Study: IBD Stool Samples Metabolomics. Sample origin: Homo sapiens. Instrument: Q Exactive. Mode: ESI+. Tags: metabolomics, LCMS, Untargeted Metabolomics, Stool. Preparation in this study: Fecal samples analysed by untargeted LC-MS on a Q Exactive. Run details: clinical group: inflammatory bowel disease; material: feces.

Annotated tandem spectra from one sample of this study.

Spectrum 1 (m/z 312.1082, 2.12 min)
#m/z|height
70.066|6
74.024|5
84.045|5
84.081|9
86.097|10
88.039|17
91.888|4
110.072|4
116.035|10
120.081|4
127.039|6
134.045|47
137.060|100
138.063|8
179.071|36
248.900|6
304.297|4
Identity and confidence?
Likely formula C14H17NO7 ([M+H]+, ion C14H18NO7+). Confidence 0.97.
Ranked candidates for C14H17NO7 [M+H]+: COc1cc(CCC(=O)NC(CC(=O)O)C(=O)O)ccc1O (in silico), p=0.17; not listed, p=0.83
Fragment ions: m/z 179.071 C10H11O3+; m/z 137.060 C8H9O2+; m/z 134.045 C4H8NO4+; m/z 127.039 C6H7O3+; m/z 120.081 C8H10N+; m/z 116.035 C4H6NO3+; m/z 88.039 C3H6NO2+; m/z 86.097 C5H12N+; m/z 84.081 C5H10N+; m/z 84.045 C4H6NO+; m/z 74.024 C2H4NO2+; m/z 70.066 C4H8N+

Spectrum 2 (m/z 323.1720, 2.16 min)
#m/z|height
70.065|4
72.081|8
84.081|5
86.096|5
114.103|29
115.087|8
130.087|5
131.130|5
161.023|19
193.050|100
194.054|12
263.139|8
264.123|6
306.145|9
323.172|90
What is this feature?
Likely formula C15H22N4O4 ([M+H]+, ion C15H23N4O4+). Class: Cinnamic acids and derivatives. Confidence 0.96.
Fragment ions: m/z 323.172 C15H23N4O4+ (precursor); m/z 306.145 C15H20N3O4+ loss of NH3; m/z 264.123 C14H18NO4+ loss of CH5N3; m/z 263.139 C14H19N2O3+ loss of CH4N2O; m/z 193.050 C10H9O4+; m/z 161.023 C9H5O3+; m/z 131.130 C5H15N4+; m/z 130.087 C6H12NO2+; m/z 115.087 C5H11N2O+; m/z 114.103 C5H12N3+; m/z 86.096 C5H12N+; m/z 84.081 C5H10N+; m/z 72.081 C4H10N+; m/z 70.065 C4H8N+

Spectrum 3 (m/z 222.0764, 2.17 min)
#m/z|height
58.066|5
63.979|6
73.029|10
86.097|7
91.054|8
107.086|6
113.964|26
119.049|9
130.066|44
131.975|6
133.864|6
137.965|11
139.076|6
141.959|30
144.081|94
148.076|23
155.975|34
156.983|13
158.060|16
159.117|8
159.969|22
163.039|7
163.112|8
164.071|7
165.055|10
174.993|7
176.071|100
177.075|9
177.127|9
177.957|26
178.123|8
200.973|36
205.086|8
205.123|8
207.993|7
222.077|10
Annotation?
Likely formula C11H11NO4 ([M+H]+, ion C11H12NO4+). Confidence 0.91.
Fragment ions: m/z 222.077 C11H12NO4+ (precursor); m/z 176.071 C10H10NO2+ loss of CH2O2; m/z 165.055 C9H9O3+ loss of C2H3NO; m/z 164.071 C9H10NO2+ loss of C2H2O2; m/z 163.039 C9H7O3+ loss of C2H5NO; m/z 158.060 C10H8NO+ loss of CH2O2 + H2O; m/z 148.076 C9H10NO+ loss of C2H2O3; m/z 144.081 C10H10N+ loss of CH2O4; m/z 139.076 C8H11O2+ loss of C3HNO2; m/z 130.066 C9H8N+ loss of C2H4O4; m/z 119.049 C8H7O+; m/z 107.086 C8H11+; m/z 91.054 C7H7+; m/z 73.029 C3H5O2+; m/z 58.066 C3H8N+

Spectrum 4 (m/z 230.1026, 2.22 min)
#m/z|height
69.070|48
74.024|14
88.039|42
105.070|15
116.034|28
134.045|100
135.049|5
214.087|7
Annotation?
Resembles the [M+H]+ spectrum of Asp-C6:0 (CCCCCC(=O)NC(CC(=O)O)C(=O)O, m/z 232.1179); the precursor differs by -H2. Ion C10H16NO5+, neutral C10H15NO5. Reads as two fewer hydrogens (one more ring or double bond). The scaffold is a hypothesis.
Fragment ions: m/z 134.045 C4H8NO4+ loss of C6H8O; m/z 116.034 C4H6NO3+; m/z 88.039 C3H6NO2+; m/z 74.024 C2H4NO2+; m/z 69.070 C5H9+

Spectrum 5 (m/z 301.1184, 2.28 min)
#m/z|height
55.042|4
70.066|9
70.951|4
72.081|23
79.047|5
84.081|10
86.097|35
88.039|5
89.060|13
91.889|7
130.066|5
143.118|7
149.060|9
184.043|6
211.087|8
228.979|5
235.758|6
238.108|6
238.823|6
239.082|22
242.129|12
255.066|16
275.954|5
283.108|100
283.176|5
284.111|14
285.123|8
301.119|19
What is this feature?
Best ion formula, uncertain: C16H17N2O4+. Confidence 0.80.
Fragment ions: m/z 301.119 C16H17N2O4+ (precursor); m/z 283.108 C16H15N2O3+ loss of H2O; m/z 255.066 C15H11O4+ loss of CH6N2; m/z 239.082 C14H11N2O2+ loss of C2H6O2; m/z 211.087 C13H11N2O+ loss of C3H6O3; m/z 149.060 C9H9O2+; m/z 130.066 C9H8N+; m/z 88.039 C3H6NO2+; m/z 84.081 C5H10N+; m/z 72.081 C4H10N+; m/z 70.066 C4H8N+
